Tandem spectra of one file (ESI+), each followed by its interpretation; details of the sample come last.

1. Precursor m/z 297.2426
Mz = 297.242 | height = 22 | assignment = C18H33O3+ precursor
Mz = 279.232 | height = 72 | assignment = C18H31O2+ (H2O lost)
Mz = 261.221 | height = 20 | assignment = C18H29O+ (2 H2O lost)
Mz = 135.117 | height = 15 | assignment = C10H15+
Mz = 123.117 | height = 18 | assignment = C9H15+
Mz = 121.101 | height = 21 | assignment = C9H13+
Mz = 109.101 | height = 41 | assignment = C8H13+
Mz = 107.085 | height = 18 | assignment = C8H11+
Mz = 95.085 | height = 88 | assignment = C7H11+
Mz = 93.070 | height = 28 | assignment = C7H9+
Mz = 85.065 | height = 12 | assignment = C5H9O+
Mz = 83.085 | height = 15 | assignment = C6H11+
Mz = 81.070 | height = 100 | assignment = C6H9+
Mz = 79.054 | height = 24 | assignment = C6H7+
Mz = 71.049 | height = 14 | assignment = C4H7O+
Mz = 69.070 | height = 29 | assignment = C5H9+
Mz = 67.054 | height = 73 | assignment = C5H7+
Mz = 55.054 | height = 25 | assignment = C4H7+
Ion formula C18H33O3+; adduct and structure open. Confidence 1.00. Eluted at 6.2 min.

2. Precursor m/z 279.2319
Mz = 279.231 | height = 65 | assignment = C18H31O2+ precursor
Mz = 261.221 | height = 21 | assignment = C18H29O+ (H2O lost)
Mz = 219.057 | height = 49
Mz = 201.046 | height = 27
Mz = 135.117 | height = 14 | assignment = C10H15+
Mz = 123.117 | height = 17 | assignment = C9H15+
Mz = 121.101 | height = 21 | assignment = C9H13+
Mz = 109.101 | height = 40 | assignment = C8H13+
Mz = 107.085 | height = 19 | assignment = C8H11+
Mz = 95.085 | height = 88 | assignment = C7H11+
Mz = 93.070 | height = 29 | assignment = C7H9+
Mz = 91.054 | height = 13 | assignment = C7H7+
Mz = 83.085 | height = 14 | assignment = C6H11+
Mz = 81.070 | height = 100 | assignment = C6H9+
Mz = 79.054 | height = 26 | assignment = C6H7+
Mz = 69.070 | height = 22 | assignment = C5H9+
Mz = 67.054 | height = 86 | assignment = C5H7+
Mz = 55.054 | height = 20 | assignment = C4H7+
Ion formula C18H31O2+; adduct and structure open. Likely class: Fatty Acyls. Confidence 1.00. Eluted at 6.2 min.

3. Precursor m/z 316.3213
Mz = 316.321 | height = 100 | assignment = C19H42NO2+ precursor
Mz = 299.205 | height = 1
Mz = 280.236 | height = 3
Mz = 110.105 | height = 1
Mz = 106.086 | height = 27
Mz = 102.091 | height = 2
Mz = 95.085 | height = 3 | assignment = C7H11+
Mz = 88.076 | height = 22
Mz = 85.101 | height = 7 | assignment = C6H13+
Mz = 81.070 | height = 3 | assignment = C6H9+
Mz = 74.060 | height = 2
Mz = 71.086 | height = 12 | assignment = C5H11+
Mz = 70.065 | height = 11
Mz = 69.070 | height = 1 | assignment = C5H9+
Mz = 67.054 | height = 3 | assignment = C5H7+
Mz = 60.044 | height = 1
Mz = 57.070 | height = 20 | assignment = C4H9+
Mz = 55.054 | height = 1 | assignment = C4H7+
Ion formula C19H42NO2+; adduct and structure open. Confidence 1.00. Eluted at 6.4 min.

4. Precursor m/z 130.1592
Mz = 130.159 | height = 100 | assignment = C8H20N+ precursor
Mz = 89.059 | height = 1
Mz = 88.112 | height = 54 | assignment = C5H14N+ (C3H6 lost)
Mz = 86.096 | height = 3 | assignment = C5H12N+ (C3H8 lost)
Mz = 84.081 | height = 3
Mz = 84.045 | height = 1
Mz = 74.096 | height = 10 | assignment = C4H12N+ (C4H8 lost)
Mz = 70.065 | height = 1
Mz = 57.070 | height = 10 | assignment = C4H9+ (C4H11N lost)
Ion formula C8H20N+; adduct and structure open. Likely class: Organonitrogen compounds. Confidence 1.00. Eluted at 6.4 min.

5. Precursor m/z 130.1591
Mz = 130.159 | height = 100 | assignment = C8H20N+ precursor
Mz = 88.112 | height = 51 | assignment = C5H14N+ (C3H6 lost)
Mz = 86.096 | height = 3 | assignment = C5H12N+ (C3H8 lost)
Mz = 84.081 | height = 3
Mz = 84.044 | height = 1
Mz = 74.096 | height = 10 | assignment = C4H12N+ (C4H8 lost)
Mz = 61.094 | height = 1
Mz = 57.070 | height = 7 | assignment = C4H9+ (C4H11N lost)
Mz = 51.908 | height = 1
Ion formula C8H20N+; adduct and structure open. Likely class: Organonitrogen compounds. Confidence 1.00. Eluted at 6.2 min.

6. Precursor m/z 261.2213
Mz = 261.221 | height = 100 | assignment = C18H29O+ precursor
Mz = 243.211 | height = 28 | assignment = C18H27+ (H2O lost)
Mz = 161.133 | height = 16 | assignment = C12H17+
Mz = 147.117 | height = 16 | assignment = C11H15+
Mz = 135.117 | height = 18 | assignment = C10H15+
Mz = 133.101 | height = 14 | assignment = C10H13+
Mz = 131.085 | height = 10 | assignment = C10H11+
Mz = 121.101 | height = 37 | assignment = C9H13+
Mz = 119.086 | height = 14 | assignment = C9H11+
Mz = 109.101 | height = 10 | assignment = C8H13+
Mz = 107.085 | height = 16 | assignment = C8H11+
Mz = 105.070 | height = 13 | assignment = C8H9+
Mz = 95.086 | height = 24 | assignment = C7H11+
Mz = 93.070 | height = 30 | assignment = C7H9+
Mz = 91.054 | height = 19 | assignment = C7H7+
Mz = 81.070 | height = 34 | assignment = C6H9+
Mz = 79.054 | height = 29 | assignment = C6H7+
Mz = 67.054 | height = 28 | assignment = C5H7+
Ion formula C18H29O+; adduct and structure open. Confidence 1.00. Eluted at 6.3 min.

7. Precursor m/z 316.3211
Mz = 316.321 | height = 100 | assignment = C19H42NO2+ precursor
Mz = 280.235 | height = 5
Mz = 262.224 | height = 2
Mz = 109.101 | height = 2 | assignment = C8H13+
Mz = 106.086 | height = 29
Mz = 96.089 | height = 2
Mz = 95.085 | height = 5 | assignment = C7H11+
Mz = 88.076 | height = 21
Mz = 85.101 | height = 6 | assignment = C6H13+
Mz = 82.073 | height = 2
Mz = 81.070 | height = 5 | assignment = C6H9+
Mz = 71.086 | height = 12 | assignment = C5H11+
Mz = 70.065 | height = 12
Mz = 69.070 | height = 1 | assignment = C5H9+
Mz = 68.058 | height = 2
Mz = 67.054 | height = 4 | assignment = C5H7+
Mz = 57.070 | height = 23 | assignment = C4H9+
Mz = 55.054 | height = 2 | assignment = C4H7+
Ion formula C19H42NO2+; adduct and structure open. Confidence 1.00. Eluted at 6.4 min.

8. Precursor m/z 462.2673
Mz = 462.266 | height = 100 | assignment = C26H40NO4S+ precursor
Mz = 337.252 | height = 57 | assignment = C24H33O+
Mz = 319.242 | height = 25 | assignment = C24H31+
Mz = 227.143 | height = 14
Mz = 213.164 | height = 18 | assignment = C16H21+
Mz = 209.132 | height = 25 | assignment = C16H17+
Mz = 199.148 | height = 15 | assignment = C15H19+
Mz = 159.117 | height = 22 | assignment = C12H15+
Mz = 157.102 | height = 19 | assignment = C12H13+
Mz = 145.101 | height = 22 | assignment = C11H13+
Mz = 131.085 | height = 13 | assignment = C10H11+
Mz = 126.022 | height = 98 | assignment = C2H8NO3S+
Mz = 119.086 | height = 17 | assignment = C9H11+
Mz = 107.085 | height = 13 | assignment = C8H11+
Mz = 105.070 | height = 19 | assignment = C8H9+
Mz = 95.085 | height = 16 | assignment = C7H11+
Mz = 93.070 | height = 16 | assignment = C7H9+
Mz = 81.070 | height = 28 | assignment = C6H9+
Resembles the [M+H-2H2O]+ spectrum of Taurocholic acid (CC(CCC(=O)NCCS(=O)(=O)O)C1CCC2C3C(O)CC4CC(O)CCC4(C)C3CC(O)C12C, m/z 480.2778); the precursor differs by -H2O. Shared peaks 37, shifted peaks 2. That gives C26H40NO4S+. The link is tentative. Eluted at 6.2 min.

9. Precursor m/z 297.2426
Mz = 297.242 | height = 26 | assignment = C18H33O3+ precursor
Mz = 279.232 | height = 79 | assignment = C18H31O2+ (H2O lost)
Mz = 261.221 | height = 23 | assignment = C18H29O+ (2 H2O lost)
Mz = 135.117 | height = 16 | assignment = C10H15+
Mz = 123.117 | height = 19 | assignment = C9H15+
Mz = 121.101 | height = 20 | assignment = C9H13+
Mz = 119.085 | height = 13 | assignment = C9H11+
Mz = 109.101 | height = 49 | assignment = C8H13+
Mz = 107.086 | height = 22 | assignment = C8H11+
Mz = 95.086 | height = 96 | assignment = C7H11+
Mz = 93.070 | height = 29 | assignment = C7H9+
Mz = 83.085 | height = 19 | assignment = C6H11+
Mz = 81.070 | height = 100 | assignment = C6H9+
Mz = 79.054 | height = 24 | assignment = C6H7+
Mz = 71.049 | height = 14 | assignment = C4H7O+
Mz = 69.070 | height = 29 | assignment = C5H9+
Mz = 67.054 | height = 77 | assignment = C5H7+
Mz = 55.054 | height = 25 | assignment = C4H7+
Ion formula C18H33O3+; adduct and structure open. Confidence 1.00. Eluted at 6.4 min.

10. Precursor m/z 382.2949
Mz = 382.295 | height = 100 | assignment = C22H40NO4+ precursor
Mz = 255.159 | height = 4
Mz = 144.102 | height = 5 | assignment = C7H14NO2+
Mz = 123.117 | height = 8 | assignment = C9H15+
Mz = 121.101 | height = 3 | assignment = C9H13+
Mz = 109.101 | height = 17 | assignment = C8H13+
Mz = 99.044 | height = 3
Mz = 97.101 | height = 3 | assignment = C7H13+
Mz = 95.086 | height = 10 | assignment = C7H11+
Mz = 85.028 | height = 100 | assignment = C4H5O2+
Mz = 84.081 | height = 6
Mz = 83.085 | height = 6 | assignment = C6H11+
Mz = 81.070 | height = 22 | assignment = C6H9+
Mz = 70.065 | height = 5
Mz = 69.070 | height = 52 | assignment = C5H9+
Mz = 67.054 | height = 6 | assignment = C5H7+
Mz = 60.081 | height = 19 | assignment = C3H10N+
Mz = 55.054 | height = 6 | assignment = C4H7+
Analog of CAR 18:2; mass difference -42.0470, -C3H6. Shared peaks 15, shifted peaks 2. Likely C22H39NO4, observed as [M+H]+. Suggests C3H6 fewer (shorter chain). The scaffold is a hypothesis. Eluted at 6.3 min.

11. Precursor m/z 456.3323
Mz = 155.010 | height = 10
Mz = 144.102 | height = 4 | assignment = C7H14NO2+
Mz = 135.117 | height = 7 | assignment = C10H15+
Mz = 121.101 | height = 9 | assignment = C9H13+
Mz = 107.085 | height = 5 | assignment = C8H11+
Mz = 98.984 | height = 9
Mz = 95.086 | height = 9 | assignment = C7H11+
Mz = 93.070 | height = 7 | assignment = C7H9+
Mz = 91.054 | height = 4 | assignment = C7H7+
Mz = 85.028 | height = 100 | assignment = C4H5O2+
Mz = 83.085 | height = 4 | assignment = C6H11+
Mz = 81.070 | height = 9 | assignment = C6H9+
Mz = 79.054 | height = 7 | assignment = C6H7+
Mz = 69.070 | height = 8 | assignment = C5H9+
Mz = 67.054 | height = 9 | assignment = C5H7+
Mz = 60.081 | height = 21 | assignment = C3H10N+
Mz = 57.034 | height = 6 | assignment = C3H5O+
Mz = 55.055 | height = 6 | assignment = C4H7+
[M+H]+ of CAR 18:2;O2, C25H45NO6 (rule-based lipid annotation). Eluted at 6.2 min.

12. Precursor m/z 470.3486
Mz = 277.217 | height = 5 | assignment = C18H29O2+
Mz = 155.010 | height = 6
Mz = 144.102 | height = 6 | assignment = C7H14NO2+
Mz = 135.117 | height = 6 | assignment = C10H15+
Mz = 121.101 | height = 10 | assignment = C9H13+
Mz = 107.085 | height = 8 | assignment = C8H11+
Mz = 98.984 | height = 11
Mz = 95.085 | height = 11 | assignment = C7H11+
Mz = 93.070 | height = 12 | assignment = C7H9+
Mz = 85.028 | height = 100 | assignment = C4H5O2+
Mz = 84.081 | height = 13 | assignment = C5H10N+
Mz = 83.085 | height = 5 | assignment = C6H11+
Mz = 81.070 | height = 9 | assignment = C6H9+
Mz = 79.054 | height = 8 | assignment = C6H7+
Mz = 69.070 | height = 8 | assignment = C5H9+
Mz = 67.054 | height = 10 | assignment = C5H7+
Mz = 60.081 | height = 17 | assignment = C3H10N+
Mz = 55.054 | height = 8 | assignment = C4H7+
CAR 19:2;O2, C26H47NO6, [M+H]+; acylcarnitine by its class-specific fragments. Eluted at 6.4 min.

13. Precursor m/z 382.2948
Mz = 382.294 | height = 92 | assignment = C22H40NO4+ precursor
Mz = 203.179 | height = 3
Mz = 144.102 | height = 5 | assignment = C7H14NO2+
Mz = 139.111 | height = 3
Mz = 123.117 | height = 12 | assignment = C9H15+
Mz = 109.101 | height = 12 | assignment = C8H13+
Mz = 107.086 | height = 3
Mz = 97.101 | height = 6 | assignment = C7H13+
Mz = 95.085 | height = 5 | assignment = C7H11+
Mz = 85.028 | height = 100 | assignment = C4H5O2+
Mz = 83.086 | height = 6 | assignment = C6H11+
Mz = 81.070 | height = 10 | assignment = C6H9+
Mz = 69.070 | height = 51 | assignment = C5H9+
Mz = 67.054 | height = 6 | assignment = C5H7+
Mz = 60.081 | height = 22 | assignment = C3H10N+
Mz = 57.070 | height = 3
Mz = 57.034 | height = 3
Mz = 55.054 | height = 5 | assignment = C4H7+
[M+H]+ of CAR 15:2, C22H39NO4 (rule-based lipid annotation). Eluted at 6.3 min.

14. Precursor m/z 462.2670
Mz = 462.266 | height = 100 | assignment = C26H40NO4S+ precursor
Mz = 337.252 | height = 58 | assignment = C24H33O+
Mz = 319.241 | height = 21 | assignment = C24H31+
Mz = 209.133 | height = 19 | assignment = C16H17+
Mz = 208.064 | height = 13 | assignment = C7H14NO4S+
Mz = 199.148 | height = 11 | assignment = C15H19+
Mz = 159.117 | height = 14 | assignment = C12H15+
Mz = 157.101 | height = 15 | assignment = C12H13+
Mz = 145.101 | height = 13 | assignment = C11H13+
Mz = 133.101 | height = 13 | assignment = C10H13+
Mz = 126.022 | height = 74 | assignment = C2H8NO3S+
Mz = 119.086 | height = 13 | assignment = C9H11+
Mz = 107.086 | height = 14 | assignment = C8H11+
Mz = 105.070 | height = 15 | assignment = C8H9+
Mz = 95.086 | height = 12 | assignment = C7H11+
Mz = 93.070 | height = 15 | assignment = C7H9+
Mz = 85.028 | height = 13
Mz = 81.070 | height = 14 | assignment = C6H9+
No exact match. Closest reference: Taurocholic acid, CC(CCC(=O)NCCS(=O)(=O)O)C1CCC2C3C(O)CC4CC(O)CCC4(C)C3CC(O)C12C ([M+H-2H2O]+ 480.2778), shifted by -18.0106 (-H2O). 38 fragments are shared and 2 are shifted. Ion formula C26H40NO4S+. The scaffold is a hypothesis. Eluted at 6.2 min.

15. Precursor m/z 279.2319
Mz = 279.232 | height = 70 | assignment = C18H31O2+ precursor
Mz = 261.221 | height = 24 | assignment = C18H29O+ (H2O lost)
Mz = 219.057 | height = 34
Mz = 201.046 | height = 37
Mz = 135.117 | height = 17 | assignment = C10H15+
Mz = 123.117 | height = 16 | assignment = C9H15+
Mz = 121.101 | height = 21 | assignment = C9H13+
Mz = 109.101 | height = 41 | assignment = C8H13+
Mz = 107.086 | height = 21 | assignment = C8H11+
Mz = 97.101 | height = 14 | assignment = C7H13+
Mz = 95.086 | height = 97 | assignment = C7H11+
Mz = 93.070 | height = 30 | assignment = C7H9+
Mz = 91.054 | height = 17 | assignment = C7H7+
Mz = 81.070 | height = 100 | assignment = C6H9+
Mz = 79.054 | height = 25 | assignment = C6H7+
Mz = 69.070 | height = 26 | assignment = C5H9+
Mz = 67.054 | height = 97 | assignment = C5H7+
Mz = 55.055 | height = 19 | assignment = C4H7+
Ion formula C18H31O2+; adduct and structure open. Likely class: Fatty Acyls. Confidence 1.00. Eluted at 6.3 min.

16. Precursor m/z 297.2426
Mz = 297.242 | height = 20 | assignment = C18H33O3+ precursor
Mz = 279.232 | height = 70 | assignment = C18H31O2+ (H2O lost)
Mz = 261.221 | height = 20 | assignment = C18H29O+ (2 H2O lost)
Mz = 135.117 | height = 16 | assignment = C10H15+
Mz = 123.117 | height = 18 | assignment = C9H15+
Mz = 121.101 | height = 19 | assignment = C9H13+
Mz = 109.101 | height = 47 | assignment = C8H13+
Mz = 107.085 | height = 18 | assignment = C8H11+
Mz = 95.085 | height = 86 | assignment = C7H11+
Mz = 93.070 | height = 28 | assignment = C7H9+
Mz = 85.065 | height = 13 | assignment = C5H9O+
Mz = 83.085 | height = 16 | assignment = C6H11+
Mz = 81.070 | height = 100 | assignment = C6H9+
Mz = 79.054 | height = 21 | assignment = C6H7+
Mz = 71.049 | height = 13 | assignment = C4H7O+
Mz = 69.070 | height = 30 | assignment = C5H9+
Mz = 67.054 | height = 66 | assignment = C5H7+
Mz = 55.054 | height = 25 | assignment = C4H7+
Ion formula C18H33O3+; adduct and structure open. Confidence 1.00. Eluted at 6.4 min.

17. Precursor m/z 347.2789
Mz = 279.232 | height = 100 | assignment = C18H31O2+ (CH8O3 lost)
Mz = 261.221 | height = 22 | assignment = C18H29O+ (CH10O4 lost)
Mz = 147.117 | height = 16 | assignment = C11H15+
Mz = 123.117 | height = 17 | assignment = C9H15+
Mz = 121.101 | height = 30 | assignment = C9H13+
Mz = 119.086 | height = 19 | assignment = C9H11+
Mz = 109.101 | height = 48 | assignment = C8H13+
Mz = 107.085 | height = 22 | assignment = C8H11+
Mz = 105.070 | height = 19 | assignment = C8H9+
Mz = 95.086 | height = 80 | assignment = C7H11+
Mz = 93.070 | height = 31 | assignment = C7H9+
Mz = 91.054 | height = 17 | assignment = C7H7+
Mz = 83.085 | height = 16 | assignment = C6H11+
Mz = 81.070 | height = 94 | assignment = C6H9+
Mz = 79.054 | height = 19 | assignment = C6H7+
Mz = 69.070 | height = 34 | assignment = C5H9+
Mz = 67.054 | height = 66 | assignment = C5H7+
Mz = 55.054 | height = 19 | assignment = C4H7+
Likely formula C19H38O5 ([M+H]+, ion C19H39O5+). Likely class: Fatty Acyls. Confidence 0.96. Eluted at 6.2 min.
Structure candidates for C19H38O5 [M+H]+, most likely first: methyl (9S,12S,13S)-9,12,13-trihydroxyoctadecanoate, CCCCCC(O)C(O)CCC(O)CCCCCCCC(=O)OC: 0.30; methyl 9,10,13-trihydroxyoctadecanoate, CCCCCC(O)CCC(O)C(O)CCCCCCCC(=O)OC: 0.05; methyl 9,10,12-trihydroxyoctadecanoate, CCCCCCC(O)CC(O)C(O)CCCCCCCC(=O)OC: 0.03; CCCCCC(O)C(O)CC(O)CCCCCCCCC(=O)OC (in silico): 0.03; other: 0.59

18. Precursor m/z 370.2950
Mz = 370.295 | height = 73 | assignment = C21H40NO4+ precursor
Mz = 311.222 | height = 5 | assignment = C18H31O4+ (C3H9N lost)
Mz = 209.190 | height = 6 | assignment = C14H25O+
Mz = 171.066 | height = 6 | assignment = C8H11O4+
Mz = 167.180 | height = 3
Mz = 144.102 | height = 3
Mz = 111.117 | height = 6 | assignment = C8H15+
Mz = 97.101 | height = 7 | assignment = C7H13+
Mz = 95.086 | height = 3
Mz = 93.070 | height = 3
Mz = 85.028 | height = 100 | assignment = C4H5O2+
Mz = 83.085 | height = 4 | assignment = C6H11+
Mz = 81.070 | height = 3
Mz = 69.070 | height = 20 | assignment = C5H9+
Mz = 69.034 | height = 3
Mz = 60.081 | height = 14 | assignment = C3H10N+
Mz = 57.034 | height = 2
Mz = 55.054 | height = 7 | assignment = C4H7+
Fragments are those of a acylcarnitine. Mass fits CAR 14:1, C21H39NO4, as [M+H]+. Eluted at 6.2 min.

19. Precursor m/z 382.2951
Mz = 382.295 | height = 91 | assignment = C22H40NO4+ precursor
Mz = 144.102 | height = 5 | assignment = C7H14NO2+
Mz = 123.117 | height = 11 | assignment = C9H15+
Mz = 116.070 | height = 3
Mz = 109.101 | height = 14 | assignment = C8H13+
Mz = 105.070 | height = 4 | assignment = C8H9+
Mz = 97.101 | height = 4 | assignment = C7H13+
Mz = 95.085 | height = 6 | assignment = C7H11+
Mz = 86.096 | height = 3
Mz = 85.028 | height = 100 | assignment = C4H5O2+
Mz = 84.081 | height = 8
Mz = 83.085 | height = 6 | assignment = C6H11+
Mz = 81.070 | height = 11 | assignment = C6H9+
Mz = 70.065 | height = 4
Mz = 69.070 | height = 47 | assignment = C5H9+
Mz = 67.054 | height = 7 | assignment = C5H7+
Mz = 60.081 | height = 17 | assignment = C3H10N+
Mz = 55.054 | height = 6 | assignment = C4H7+
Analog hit: CAR 18:2 | [M+H]+ | delta -42.0470 | -C3H6. 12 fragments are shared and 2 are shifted. That gives C22H39NO4 ([M+H]+). Most simply C3H6 fewer (shorter chain), position undetermined. Treat the relationship as a lead only. Eluted at 6.4 min.

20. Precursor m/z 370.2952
Mz = 370.295 | height = 46 | assignment = C21H40NO4+ precursor
Mz = 311.222 | height = 5 | assignment = C18H31O4+ (C3H9N lost)
Mz = 209.190 | height = 1
Mz = 144.102 | height = 2
Mz = 121.101 | height = 2
Mz = 107.085 | height = 1
Mz = 95.085 | height = 2
Mz = 93.070 | height = 2
Mz = 85.028 | height = 100 | assignment = C4H5O2+
Mz = 83.085 | height = 1
Mz = 81.070 | height = 2
Mz = 79.054 | height = 1
Mz = 70.065 | height = 2
Mz = 69.070 | height = 3
Mz = 67.054 | height = 2
Mz = 60.081 | height = 12 | assignment = C3H10N+
Mz = 57.034 | height = 2
Mz = 55.054 | height = 2
Level 3: CAR 14:1 | C21H39NO4 | [M+H]+. Eluted at 6.3 min.

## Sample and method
Source: Mus musculus
Mass spectrometer: Q Exactive
Material: feces
Strain: C57BL/6J
Method: Q Exactive
Dataset: Hyperglycemic Gut Antibiotic Resilience
Tags: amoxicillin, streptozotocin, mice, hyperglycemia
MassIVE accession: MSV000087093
